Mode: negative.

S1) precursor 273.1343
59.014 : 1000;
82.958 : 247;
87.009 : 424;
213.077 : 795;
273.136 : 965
Composition C13H21O6-; not identified further. (p = 0.99). It comes off at 1211 s. Energy setting: 30.
Assigned peaks: 59.014 C2H3O2- | 87.009 C3H3O3- (C10H18O3 lost) | 213.077 C10H13O5- (C3H8O lost) | 273.136 C13H21O6- (precursor)

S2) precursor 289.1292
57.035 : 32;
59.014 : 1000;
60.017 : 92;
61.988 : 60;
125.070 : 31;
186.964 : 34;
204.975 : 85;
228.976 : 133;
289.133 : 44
Composition C13H21O7-; not identified further. Another ion of the same compound would help confirm this. (p = 0.95). It comes off at 1211 s. Energy setting: 30.
Assigned peaks: 59.014 C2H3O2- | 289.133 C13H21O7- (precursor)

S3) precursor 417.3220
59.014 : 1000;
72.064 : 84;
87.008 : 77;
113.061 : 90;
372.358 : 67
Composition C23H45O6-; not identified further. (p = 0.94). It comes off at 1213 s. Energy setting: 30.
Assigned peaks: 59.014 C2H3O2- | 87.008 C3H3O3- | 113.061 C6H9O2-

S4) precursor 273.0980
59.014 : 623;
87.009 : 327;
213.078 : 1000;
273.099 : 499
Composition C12H17O7-; not identified further. (p = 0.99). It comes off at 1213 s. Energy setting: 30.
Assigned peaks: 59.014 C2H3O2- | 87.009 C3H3O3- (C9H14O4 lost) | 213.078 C10H13O5- (C2H4O2 lost) | 273.099 C12H17O7- (precursor)

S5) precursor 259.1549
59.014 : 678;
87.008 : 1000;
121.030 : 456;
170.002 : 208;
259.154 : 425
Composition C13H23O5-; not identified further. (p = 0.97). It comes off at 1213 s. Energy setting: 30.
Assigned peaks: 59.014 C2H3O2- | 87.008 C3H3O3- (C10H20O2 lost) | 121.030 C7H5O2- (C6H18O3 lost) | 259.154 C13H23O5- (precursor)

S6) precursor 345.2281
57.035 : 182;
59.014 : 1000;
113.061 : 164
Composition C18H33O6-; not identified further. (p = 0.94). It comes off at 1214 s. Energy setting: 30.
Assigned peaks: 57.035 C3H5O- | 59.014 C2H3O2- | 113.061 C6H9O2-

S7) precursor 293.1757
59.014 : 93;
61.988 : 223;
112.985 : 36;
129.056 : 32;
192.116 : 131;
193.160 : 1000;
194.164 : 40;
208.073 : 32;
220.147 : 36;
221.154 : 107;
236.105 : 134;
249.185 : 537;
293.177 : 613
Composition C17H25O4-; not identified further. (p = 0.99). It comes off at 1214 s. Energy setting: 30.
Assigned peaks: 59.014 C2H3O2- | 192.116 C12H16O2-• | 193.160 C13H21O- (C4H4O3 lost) | 221.154 C14H21O2- (C3H4O2 lost) | 236.105 C13H16O4-• | 293.177 C17H25O4- (precursor)

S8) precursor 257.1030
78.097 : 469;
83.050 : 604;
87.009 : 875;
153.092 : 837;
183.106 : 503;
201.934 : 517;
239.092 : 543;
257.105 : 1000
Composition C12H17O6-; not identified further. (p = 0.94). It comes off at 1214 s. Energy setting: 30.
Assigned peaks: 83.050 C5H7O- (C7H10O5 lost) | 87.009 C3H3O3- (C9H14O3 lost) | 153.092 C9H13O2- (C3H4O4 lost) | 239.092 C12H15O5- (H2O lost) | 257.105 C12H17O6- (precursor)

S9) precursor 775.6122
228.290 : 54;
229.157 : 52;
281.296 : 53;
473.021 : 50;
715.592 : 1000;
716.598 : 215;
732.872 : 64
Unassigned. It comes off at 1214 s. Energy setting: 30.

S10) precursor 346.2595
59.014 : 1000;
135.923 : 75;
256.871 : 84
Composition C18H36NO5-; not identified further. (p = 0.97). It comes off at 1214 s. Energy setting: 30.
Assigned peaks: 59.014 C2H3O2-

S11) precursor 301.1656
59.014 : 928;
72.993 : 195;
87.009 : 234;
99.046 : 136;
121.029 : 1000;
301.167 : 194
Composition C15H25O6-; not identified further. (p = 0.98). It comes off at 1214 s. Energy setting: 30.
Assigned peaks: 59.014 C2H3O2- | 72.993 C2HO3- | 87.009 C3H3O3- | 99.046 C5H7O2- | 121.029 C7H5O2- (C8H20O4 lost) | 301.167 C15H25O6- (precursor)

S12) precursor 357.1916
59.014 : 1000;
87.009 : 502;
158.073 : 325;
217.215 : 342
Composition C18H29O7-; not identified further. (p = 0.93). It comes off at 1215 s. Energy setting: 30.
Assigned peaks: 59.014 C2H3O2- | 87.009 C3H3O3-

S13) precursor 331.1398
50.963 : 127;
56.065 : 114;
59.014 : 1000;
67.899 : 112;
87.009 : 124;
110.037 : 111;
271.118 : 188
Composition C15H23O8-; not identified further. (p = 0.99). It comes off at 1216 s. Energy setting: 30.
Assigned peaks: 59.014 C2H3O2- | 87.009 C3H3O3- | 110.037 C6H6O2-•

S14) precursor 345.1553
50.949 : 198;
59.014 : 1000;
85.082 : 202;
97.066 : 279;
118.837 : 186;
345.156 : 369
Composition C16H25O8-; not identified further. (p = 0.90). It comes off at 1216 s. Energy setting: 30.
Assigned peaks: 59.014 C2H3O2- | 97.066 C6H9O- | 345.156 C16H25O8- (precursor)

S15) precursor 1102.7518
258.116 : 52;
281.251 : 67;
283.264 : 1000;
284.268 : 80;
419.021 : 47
Not annotated. It comes off at 1216 s. Energy setting: 30.

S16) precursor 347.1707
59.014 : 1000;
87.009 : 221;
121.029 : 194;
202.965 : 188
Composition C16H27O8-; not identified further. (p = 0.98). It comes off at 1216 s. Energy setting: 30.
Assigned peaks: 59.014 C2H3O2- | 87.009 C3H3O3- | 121.029 C7H5O2-

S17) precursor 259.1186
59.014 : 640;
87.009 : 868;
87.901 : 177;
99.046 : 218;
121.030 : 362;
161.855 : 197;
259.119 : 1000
C12H19O6-; most likely C11H18O4 as [M+HCOO]-. No structure assigned. (p = 0.77). It comes off at 1217 s. Energy setting: 30.
Assigned peaks: 59.014 C2H3O2- | 87.009 C3H3O3- (C9H16O3 lost) | 99.046 C5H7O2- (C7H12O4 lost) | 121.030 C7H5O2- (C5H14O4 lost) | 259.119 C12H19O6- (precursor)

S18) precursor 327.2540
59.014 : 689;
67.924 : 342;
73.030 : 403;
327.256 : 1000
Composition C19H35O4-; not identified further. (p = 0.98). It comes off at 1218 s. Energy setting: 30.
Assigned peaks: 59.014 C2H3O2- | 73.030 C3H5O2- | 327.256 C19H35O4- (precursor)

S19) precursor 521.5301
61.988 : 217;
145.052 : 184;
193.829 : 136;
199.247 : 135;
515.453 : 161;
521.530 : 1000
No annotation. It comes off at 1220 s. Energy setting: 30.

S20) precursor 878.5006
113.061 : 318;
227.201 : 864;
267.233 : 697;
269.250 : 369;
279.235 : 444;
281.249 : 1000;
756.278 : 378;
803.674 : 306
Unknown. It comes off at 1220 s. Energy setting: 30.

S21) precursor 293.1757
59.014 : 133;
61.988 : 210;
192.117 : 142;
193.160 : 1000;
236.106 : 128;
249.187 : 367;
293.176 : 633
Composition C17H25O4-; not identified further. (p = 0.99). It comes off at 1220 s. Energy setting: 30.
Assigned peaks: 59.014 C2H3O2- | 193.160 C13H21O- (C4H4O3 lost) | 236.106 C13H16O4-• | 293.176 C17H25O4- (precursor)

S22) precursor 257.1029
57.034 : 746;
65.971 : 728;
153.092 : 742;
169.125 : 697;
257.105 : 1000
Composition C12H17O6-; not identified further. (p = 0.90). It comes off at 1220 s. Energy setting: 30.
Assigned peaks: 57.034 C3H5O- | 153.092 C9H13O2- (C3H4O4 lost) | 257.105 C12H17O6- (precursor)
Possible structures for C12H18O6 [M-H]- (probability): 2,6-diacetyl-3-methylheptanedioic acid, CC(=O)C(CCC(C)C(C(C)=O)C(=O)O)C(=O)O, p=0.09 | 2,7-diacetyloctanedioic acid, CC(=O)C(CCCCC(C(C)=O)C(=O)O)C(=O)O, p=0.06 | 2,3,3-trimethylcyclohexane-1,1,2-tricarboxylic acid, CC1(C)CCCC(C(=O)O)(C(=O)O)C1(C)C(=O)O, p=0.05 | not listed, p=0.80

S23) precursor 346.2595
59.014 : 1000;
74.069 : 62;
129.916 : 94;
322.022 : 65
Composition C18H36NO5-; not identified further. (p = 0.97). It comes off at 1220 s. Energy setting: 30.
Assigned peaks: 59.014 C2H3O2-

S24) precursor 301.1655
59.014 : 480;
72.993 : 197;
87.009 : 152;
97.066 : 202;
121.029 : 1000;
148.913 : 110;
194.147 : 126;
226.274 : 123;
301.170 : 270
Composition C15H25O6-; not identified further. (p = 0.96). It comes off at 1220 s. Energy setting: 30.
Assigned peaks: 59.014 C2H3O2- | 72.993 C2HO3- | 87.009 C3H3O3- | 97.066 C6H9O- | 121.029 C7H5O2- (C8H20O4 lost)

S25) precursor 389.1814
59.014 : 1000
Composition C18H29O9-; not identified further. (p = 0.90). It comes off at 1220 s. Energy setting: 30.
Assigned peaks: 59.014 C2H3O2-

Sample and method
Organism: Caenorhabditis elegans
MS platform: Thermo Orbitrap ID-X Tribrid
Material: whole worms (day 1 adults)
Medium: NGM plates with OP50, 51 mM NaCl
Genotype: osm-8(dr170) mutant
Time: day 1 adult
Method: negative mode lipidomics, C18
Sample metadata: sample source: C.Elegans tissue
Study: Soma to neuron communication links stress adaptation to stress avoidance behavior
